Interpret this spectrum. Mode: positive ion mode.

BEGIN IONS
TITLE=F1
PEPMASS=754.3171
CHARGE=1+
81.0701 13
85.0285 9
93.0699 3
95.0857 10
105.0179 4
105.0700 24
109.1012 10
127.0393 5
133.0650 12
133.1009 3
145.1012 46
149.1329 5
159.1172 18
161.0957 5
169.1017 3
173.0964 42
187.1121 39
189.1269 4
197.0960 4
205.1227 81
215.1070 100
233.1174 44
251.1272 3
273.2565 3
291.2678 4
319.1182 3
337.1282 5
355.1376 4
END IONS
Level 4: C32H48O19 | [M+NH4]+. Eluted at 3.7 min.
Peaks:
81.0701 C6H9+
85.0285 C4H5O2+
95.0857 C7H11+
105.0700 C8H9+
109.1012 C8H13+
127.0393 C6H7O3+
133.0650 C9H9O+
145.1012 C11H13+
149.1329 C11H17+
159.1172 C12H15+
161.0957 C11H13O+
173.0964 C12H13O+
187.1121 C13H15O+
189.1269 C13H17O+
205.1227 C13H17O2+
215.1070 C14H15O2+
233.1174 C14H17O3+
337.1282 C17H21O7+

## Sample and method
Organism: Cucumis melo
Mass spectrometer: Q Exactive
Sample metadata: material: leaf 4; treatment: Bacillus FZB42
Project: bacterized plants
Accession: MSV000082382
